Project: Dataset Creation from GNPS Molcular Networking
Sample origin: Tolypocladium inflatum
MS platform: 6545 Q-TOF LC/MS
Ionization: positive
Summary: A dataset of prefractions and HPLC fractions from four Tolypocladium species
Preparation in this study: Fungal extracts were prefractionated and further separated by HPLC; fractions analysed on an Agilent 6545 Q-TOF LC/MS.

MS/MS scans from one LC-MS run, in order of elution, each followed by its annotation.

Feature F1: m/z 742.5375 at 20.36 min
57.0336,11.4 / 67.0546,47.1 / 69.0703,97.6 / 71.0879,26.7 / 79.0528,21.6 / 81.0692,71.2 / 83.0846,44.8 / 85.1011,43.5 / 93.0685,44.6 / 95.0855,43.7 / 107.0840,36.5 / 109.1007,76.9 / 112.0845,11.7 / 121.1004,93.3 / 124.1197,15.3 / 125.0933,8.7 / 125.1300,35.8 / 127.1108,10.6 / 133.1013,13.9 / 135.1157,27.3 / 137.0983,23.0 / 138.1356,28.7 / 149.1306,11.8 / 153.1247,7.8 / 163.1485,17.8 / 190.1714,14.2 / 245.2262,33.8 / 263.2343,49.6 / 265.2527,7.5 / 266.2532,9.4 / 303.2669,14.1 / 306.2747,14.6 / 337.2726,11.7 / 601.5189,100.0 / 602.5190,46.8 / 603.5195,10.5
Fragments are those of a phosphatidylethanolamine. Mass fits PE 36:3, C41H76NO8P, as [M+H]+.
Assigned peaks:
57.0336 C3H5O+
67.0546 C5H7+
69.0703 C5H9+
81.0692 C6H9+
83.0846 C6H11+
85.1011 C6H13+
95.0855 C7H11+
109.1007 C8H13+
121.1004 C9H13+
127.1108 C8H15O+
133.1013 C10H13+
163.1485 C12H19+
245.2262 C18H29+
265.2527 C18H33O+
337.2726 C21H37O3+
601.5189 C39H69O4+

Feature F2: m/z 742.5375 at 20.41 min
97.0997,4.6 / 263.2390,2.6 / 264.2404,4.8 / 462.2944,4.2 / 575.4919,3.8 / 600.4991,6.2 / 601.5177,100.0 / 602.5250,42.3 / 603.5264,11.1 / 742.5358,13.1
Lipid: PE 36:3 (C41H76NO8P, [M+H]+).
Assigned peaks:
600.4991 C38H66NO4+
601.5177 C39H69O4+
602.5250 C39H70O4+•
742.5358 precursor

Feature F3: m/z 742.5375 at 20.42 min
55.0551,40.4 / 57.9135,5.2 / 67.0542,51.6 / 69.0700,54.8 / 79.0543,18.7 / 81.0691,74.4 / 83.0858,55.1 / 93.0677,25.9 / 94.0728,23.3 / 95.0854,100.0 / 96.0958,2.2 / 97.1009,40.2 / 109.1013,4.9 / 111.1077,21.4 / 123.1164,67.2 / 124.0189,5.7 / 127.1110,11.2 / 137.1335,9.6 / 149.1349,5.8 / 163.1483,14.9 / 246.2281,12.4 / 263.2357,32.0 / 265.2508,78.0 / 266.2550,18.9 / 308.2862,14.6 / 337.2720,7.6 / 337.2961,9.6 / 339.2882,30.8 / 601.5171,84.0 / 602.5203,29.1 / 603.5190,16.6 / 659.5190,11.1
PE 36:3, C41H76NO8P, [M+H]+; phosphatidylethanolamine by its class-specific fragments. Sum composition; the individual chains are not resolved.
Assigned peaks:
55.0551 C4H7+
67.0542 C5H7+
69.0700 C5H9+
79.0543 C6H7+
81.0691 C6H9+
83.0858 C6H11+
95.0854 C7H11+
97.1009 C7H13+
109.1013 C8H13+
123.1164 C9H15+
127.1110 C8H15O+
163.1483 C12H19+
339.2882 C21H39O3+
601.5171 C39H69O4+

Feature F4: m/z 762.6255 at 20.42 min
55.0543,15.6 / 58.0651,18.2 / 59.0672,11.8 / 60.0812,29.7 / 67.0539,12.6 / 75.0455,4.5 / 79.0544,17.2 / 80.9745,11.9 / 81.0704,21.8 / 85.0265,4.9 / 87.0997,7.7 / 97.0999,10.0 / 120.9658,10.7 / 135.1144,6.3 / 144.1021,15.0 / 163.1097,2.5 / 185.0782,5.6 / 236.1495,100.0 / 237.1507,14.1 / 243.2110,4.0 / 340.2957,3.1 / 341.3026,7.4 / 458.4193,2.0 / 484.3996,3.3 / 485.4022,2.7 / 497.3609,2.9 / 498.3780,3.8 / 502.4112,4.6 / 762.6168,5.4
Fragments are those of a DGTS or DGTA betaine lipid. Mass fits DGTS 36:3, C46H83NO7, as [M+H]+.
Assigned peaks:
55.0543 C4H7+
58.0651 C3H8N+
67.0539 C5H7+
79.0544 C6H7+
81.0704 C6H9+
144.1021 C7H14NO2+
236.1495 C10H22NO5+
243.2110 C18H27+
502.4112 C28H56NO6+
762.6168 precursor

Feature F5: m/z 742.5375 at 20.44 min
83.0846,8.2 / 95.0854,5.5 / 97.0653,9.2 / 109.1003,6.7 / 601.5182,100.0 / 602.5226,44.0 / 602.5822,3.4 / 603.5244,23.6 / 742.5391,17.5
phosphatidylethanolamine; PE 36:3; C41H76NO8P; [M+H]+.
Assigned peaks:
83.0846 C6H11+
95.0854 C7H11+
97.0653 C6H9O+
109.1003 C8H13+
601.5182 C39H69O4+
742.5391 precursor

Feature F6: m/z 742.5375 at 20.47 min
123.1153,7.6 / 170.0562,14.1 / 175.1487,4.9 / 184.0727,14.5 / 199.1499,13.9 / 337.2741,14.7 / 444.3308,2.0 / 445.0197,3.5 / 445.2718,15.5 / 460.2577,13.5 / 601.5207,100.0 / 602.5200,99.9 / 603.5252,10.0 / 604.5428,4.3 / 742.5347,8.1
Ion formula C41H77NO8P+; adduct and structure open.
Assigned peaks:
175.1487 C13H19+
184.0727 C5H15NO4P+
337.2741 C21H37O3+
445.2718 C23H42O6P+
460.2577 C23H41O7P+•
601.5207 C39H69O4+
742.5347 precursor

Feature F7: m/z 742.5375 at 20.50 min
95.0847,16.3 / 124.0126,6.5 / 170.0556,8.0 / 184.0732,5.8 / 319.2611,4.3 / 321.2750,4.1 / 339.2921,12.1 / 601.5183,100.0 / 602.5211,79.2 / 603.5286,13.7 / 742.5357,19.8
Ion formula C41H77NO8P+; adduct and structure open.
Assigned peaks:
95.0847 C7H11+
184.0732 C5H15NO4P+
339.2921 C24H37N+•
601.5183 C39H69O4+
742.5357 precursor

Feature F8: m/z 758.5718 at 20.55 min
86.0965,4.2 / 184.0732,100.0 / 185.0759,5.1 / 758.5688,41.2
Level 3: PC 34:2 | C42H80NO8P | [M+H]+.
Assigned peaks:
86.0965 C5H12N+
184.0732 C5H15NO4P+
758.5688 precursor

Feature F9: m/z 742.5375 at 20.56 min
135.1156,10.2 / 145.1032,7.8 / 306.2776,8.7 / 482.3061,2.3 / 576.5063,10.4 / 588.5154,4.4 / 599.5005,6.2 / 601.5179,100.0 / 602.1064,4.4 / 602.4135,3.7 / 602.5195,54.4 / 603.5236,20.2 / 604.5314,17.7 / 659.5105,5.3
PE 36:3, C41H76NO8P, [M+H]+; phosphatidylethanolamine by its class-specific fragments.
Assigned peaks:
601.5179 C39H69O4+
604.5314 C38H70NO4+

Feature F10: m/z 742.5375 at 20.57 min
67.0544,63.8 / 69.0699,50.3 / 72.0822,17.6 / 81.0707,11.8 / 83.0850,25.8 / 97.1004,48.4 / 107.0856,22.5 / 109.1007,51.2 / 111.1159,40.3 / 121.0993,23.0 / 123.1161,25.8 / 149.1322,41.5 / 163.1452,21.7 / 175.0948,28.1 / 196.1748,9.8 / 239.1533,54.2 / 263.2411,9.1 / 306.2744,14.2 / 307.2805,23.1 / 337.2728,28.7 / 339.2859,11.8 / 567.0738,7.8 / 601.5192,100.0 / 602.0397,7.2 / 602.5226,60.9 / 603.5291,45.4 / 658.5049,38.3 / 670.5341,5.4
[M+H]+ of PE 36:3, C41H76NO8P (rule-based lipid annotation).
Assigned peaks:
67.0544 C5H7+
69.0699 C5H9+
81.0707 C6H9+
83.0850 C6H11+
97.1004 C7H13+
107.0856 C8H11+
109.1007 C8H13+
111.1159 C8H15+
123.1161 C9H15+
149.1322 C11H17+
337.2728 C21H37O3+
601.5192 C39H69O4+

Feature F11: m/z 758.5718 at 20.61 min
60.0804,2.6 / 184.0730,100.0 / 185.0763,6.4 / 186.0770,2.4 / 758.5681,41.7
PC 34:2, C42H80NO8P, [M+H]+; phosphatidylcholine by its class-specific fragments.
Assigned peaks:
184.0730 C5H15NO4P+
758.5681 precursor

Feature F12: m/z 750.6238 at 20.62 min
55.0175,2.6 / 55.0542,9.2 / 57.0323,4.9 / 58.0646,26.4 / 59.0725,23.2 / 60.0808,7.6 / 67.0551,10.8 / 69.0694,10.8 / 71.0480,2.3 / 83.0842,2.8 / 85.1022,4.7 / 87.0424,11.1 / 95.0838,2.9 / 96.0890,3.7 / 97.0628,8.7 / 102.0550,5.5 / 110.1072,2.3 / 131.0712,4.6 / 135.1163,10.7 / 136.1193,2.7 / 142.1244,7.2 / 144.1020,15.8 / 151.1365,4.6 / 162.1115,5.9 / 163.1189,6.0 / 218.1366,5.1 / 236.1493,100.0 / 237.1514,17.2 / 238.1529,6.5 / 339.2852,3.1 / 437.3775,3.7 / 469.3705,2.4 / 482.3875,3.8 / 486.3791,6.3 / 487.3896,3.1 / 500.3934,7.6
Lipid: DGTS 35:2 (C45H83NO7, [M+H]+).
Assigned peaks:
55.0542 C4H7+
58.0646 C3H8N+
67.0551 C5H7+
69.0694 C5H9+
102.0550 C4H8NO2+
131.0712 C6H11O3+
135.1163 C10H15+
144.1020 C7H14NO2+
162.1115 C7H16NO3+
236.1493 C10H22NO5+
486.3791 C27H52NO6+
500.3934 C28H54NO6+
